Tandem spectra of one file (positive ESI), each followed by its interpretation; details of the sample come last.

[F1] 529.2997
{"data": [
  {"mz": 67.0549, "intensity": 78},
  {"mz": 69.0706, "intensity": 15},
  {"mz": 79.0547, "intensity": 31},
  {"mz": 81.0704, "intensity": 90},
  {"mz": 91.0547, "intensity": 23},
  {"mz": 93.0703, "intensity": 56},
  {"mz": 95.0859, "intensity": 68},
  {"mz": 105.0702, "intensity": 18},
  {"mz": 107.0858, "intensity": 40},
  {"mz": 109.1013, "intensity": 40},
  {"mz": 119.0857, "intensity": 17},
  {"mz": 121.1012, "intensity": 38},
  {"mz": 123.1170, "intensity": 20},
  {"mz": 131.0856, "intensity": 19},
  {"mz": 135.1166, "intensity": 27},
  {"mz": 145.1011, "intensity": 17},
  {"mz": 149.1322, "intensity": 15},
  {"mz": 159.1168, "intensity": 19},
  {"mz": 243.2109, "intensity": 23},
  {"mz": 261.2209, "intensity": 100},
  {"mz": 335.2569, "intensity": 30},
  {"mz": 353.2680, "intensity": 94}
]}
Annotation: Likely formula C27H44O10 ([M+H]+, ion C27H45O10+). CE 27.5.
Ranked candidates for C27H44O10 [M+H]+: CCC=CCC=CCC=CCCCCCCCC(=O)OCC(O)COC1OC(C(=O)O)C(O)C(O)C1O (in silico): 13% | something else: 87%

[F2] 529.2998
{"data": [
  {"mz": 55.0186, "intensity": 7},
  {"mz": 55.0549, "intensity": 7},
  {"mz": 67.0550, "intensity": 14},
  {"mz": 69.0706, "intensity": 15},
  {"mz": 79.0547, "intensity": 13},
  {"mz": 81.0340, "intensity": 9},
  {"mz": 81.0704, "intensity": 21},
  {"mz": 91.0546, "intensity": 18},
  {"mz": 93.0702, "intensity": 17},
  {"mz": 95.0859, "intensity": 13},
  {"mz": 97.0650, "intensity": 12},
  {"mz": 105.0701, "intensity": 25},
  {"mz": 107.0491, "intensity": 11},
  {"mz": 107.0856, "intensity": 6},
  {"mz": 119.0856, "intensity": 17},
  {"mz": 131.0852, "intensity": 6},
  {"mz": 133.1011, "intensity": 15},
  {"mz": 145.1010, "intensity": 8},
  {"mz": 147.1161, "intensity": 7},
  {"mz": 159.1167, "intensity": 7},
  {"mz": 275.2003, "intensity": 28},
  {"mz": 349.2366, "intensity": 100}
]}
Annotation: Ion formula C27H45O10+; adduct and structure open. CE 27.5.
Ranked candidates for C27H44O10 [M+H]+: CCC=CCC1C(=O)C=CC1CCCCCCCC(=O)OCC(O)COC1OC(CO)C(O)C(O)C1O: 11% | something else: 89%

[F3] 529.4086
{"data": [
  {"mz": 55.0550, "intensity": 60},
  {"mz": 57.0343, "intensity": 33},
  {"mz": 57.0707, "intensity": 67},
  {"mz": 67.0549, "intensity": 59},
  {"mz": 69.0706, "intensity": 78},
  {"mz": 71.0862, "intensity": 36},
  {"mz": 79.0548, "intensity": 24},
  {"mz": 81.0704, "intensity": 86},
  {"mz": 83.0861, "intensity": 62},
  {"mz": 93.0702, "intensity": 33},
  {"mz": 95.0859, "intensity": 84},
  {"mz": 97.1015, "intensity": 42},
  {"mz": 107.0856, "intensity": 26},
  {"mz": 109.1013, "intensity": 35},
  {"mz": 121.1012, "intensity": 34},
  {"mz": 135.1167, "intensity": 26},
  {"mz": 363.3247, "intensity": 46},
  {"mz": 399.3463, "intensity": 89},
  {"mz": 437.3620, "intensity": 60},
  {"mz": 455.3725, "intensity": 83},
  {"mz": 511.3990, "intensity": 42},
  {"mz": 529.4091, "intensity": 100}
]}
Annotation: Tentative composition C30H57O7+. CE 27.5.

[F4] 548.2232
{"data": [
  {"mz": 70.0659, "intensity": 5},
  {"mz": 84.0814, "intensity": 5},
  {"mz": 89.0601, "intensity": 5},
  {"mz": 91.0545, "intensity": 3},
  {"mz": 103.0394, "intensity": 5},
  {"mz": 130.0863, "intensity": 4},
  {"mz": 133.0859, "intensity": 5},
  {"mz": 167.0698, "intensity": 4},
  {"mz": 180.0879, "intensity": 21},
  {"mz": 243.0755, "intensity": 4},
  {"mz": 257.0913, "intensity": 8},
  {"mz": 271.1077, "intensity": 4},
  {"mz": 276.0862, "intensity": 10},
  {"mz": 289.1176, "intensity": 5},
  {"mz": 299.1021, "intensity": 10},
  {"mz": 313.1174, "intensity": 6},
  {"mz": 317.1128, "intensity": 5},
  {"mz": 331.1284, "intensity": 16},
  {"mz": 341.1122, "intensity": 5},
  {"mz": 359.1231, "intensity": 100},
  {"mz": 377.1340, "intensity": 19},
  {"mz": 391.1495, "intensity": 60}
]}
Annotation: Unassigned. CE 27.5.

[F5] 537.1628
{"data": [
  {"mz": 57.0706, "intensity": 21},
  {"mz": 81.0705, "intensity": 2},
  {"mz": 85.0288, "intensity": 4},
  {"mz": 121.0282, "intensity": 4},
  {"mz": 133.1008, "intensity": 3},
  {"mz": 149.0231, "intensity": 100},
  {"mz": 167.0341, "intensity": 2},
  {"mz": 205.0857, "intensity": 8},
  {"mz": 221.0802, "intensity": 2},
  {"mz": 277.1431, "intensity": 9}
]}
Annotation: Unassigned. CE 27.5.

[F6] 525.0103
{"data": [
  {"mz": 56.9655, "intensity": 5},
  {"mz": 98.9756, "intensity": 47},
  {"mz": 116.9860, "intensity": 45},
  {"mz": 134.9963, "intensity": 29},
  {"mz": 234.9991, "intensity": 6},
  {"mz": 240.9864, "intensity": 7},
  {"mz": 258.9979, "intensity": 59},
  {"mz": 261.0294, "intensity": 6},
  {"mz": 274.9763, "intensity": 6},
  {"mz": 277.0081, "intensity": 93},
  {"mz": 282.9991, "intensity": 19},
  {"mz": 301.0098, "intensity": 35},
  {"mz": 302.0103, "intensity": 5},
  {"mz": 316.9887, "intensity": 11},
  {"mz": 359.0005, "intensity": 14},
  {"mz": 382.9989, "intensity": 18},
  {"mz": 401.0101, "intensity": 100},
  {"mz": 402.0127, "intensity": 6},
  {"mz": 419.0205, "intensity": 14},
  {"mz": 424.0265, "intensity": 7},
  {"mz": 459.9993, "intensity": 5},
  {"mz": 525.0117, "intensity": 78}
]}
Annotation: Unknown. CE 27.5.

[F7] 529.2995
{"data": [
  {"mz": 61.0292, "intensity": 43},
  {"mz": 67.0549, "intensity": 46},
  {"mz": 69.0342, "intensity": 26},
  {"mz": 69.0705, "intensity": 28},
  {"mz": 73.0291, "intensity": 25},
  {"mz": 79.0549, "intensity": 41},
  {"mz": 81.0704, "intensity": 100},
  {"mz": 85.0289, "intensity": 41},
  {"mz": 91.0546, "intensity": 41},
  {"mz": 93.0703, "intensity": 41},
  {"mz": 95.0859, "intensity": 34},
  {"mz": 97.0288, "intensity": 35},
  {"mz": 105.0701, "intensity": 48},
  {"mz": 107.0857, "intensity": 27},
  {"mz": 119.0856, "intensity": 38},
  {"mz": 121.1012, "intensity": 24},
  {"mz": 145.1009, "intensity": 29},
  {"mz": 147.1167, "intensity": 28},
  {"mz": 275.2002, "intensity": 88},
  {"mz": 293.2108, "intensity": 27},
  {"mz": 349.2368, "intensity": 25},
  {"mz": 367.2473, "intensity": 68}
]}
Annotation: Ion formula C27H45O10+; adduct and structure open. CE 27.5.
Ranked candidates for C27H44O10 [M+H]+: CCC=CCC1C(=O)C=CC1CCCCCCCC(=O)OCC(O)COC1OC(CO)C(O)C(O)C1O: 11% | something else: 89%

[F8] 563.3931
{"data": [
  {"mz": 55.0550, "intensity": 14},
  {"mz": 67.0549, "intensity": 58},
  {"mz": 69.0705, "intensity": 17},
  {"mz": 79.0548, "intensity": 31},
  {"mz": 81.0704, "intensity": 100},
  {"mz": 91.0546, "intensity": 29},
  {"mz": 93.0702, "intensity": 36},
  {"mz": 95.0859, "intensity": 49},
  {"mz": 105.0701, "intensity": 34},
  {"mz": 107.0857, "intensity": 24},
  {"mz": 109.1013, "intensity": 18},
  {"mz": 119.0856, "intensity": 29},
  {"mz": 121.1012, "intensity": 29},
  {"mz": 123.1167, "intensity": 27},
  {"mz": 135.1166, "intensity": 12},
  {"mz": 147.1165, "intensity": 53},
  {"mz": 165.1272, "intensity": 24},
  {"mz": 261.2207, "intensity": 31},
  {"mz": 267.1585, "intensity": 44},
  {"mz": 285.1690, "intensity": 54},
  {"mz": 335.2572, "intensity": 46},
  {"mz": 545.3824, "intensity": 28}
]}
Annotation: Ion formula C33H55O7+; adduct and structure open. CE 27.5.

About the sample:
Species named by the depositors: Pithecellobium dulce
Mass spectrometer: Q Exactive
Title: Reference metabolome of Pithecellobium dulce, several tissues, redundant spectra removed
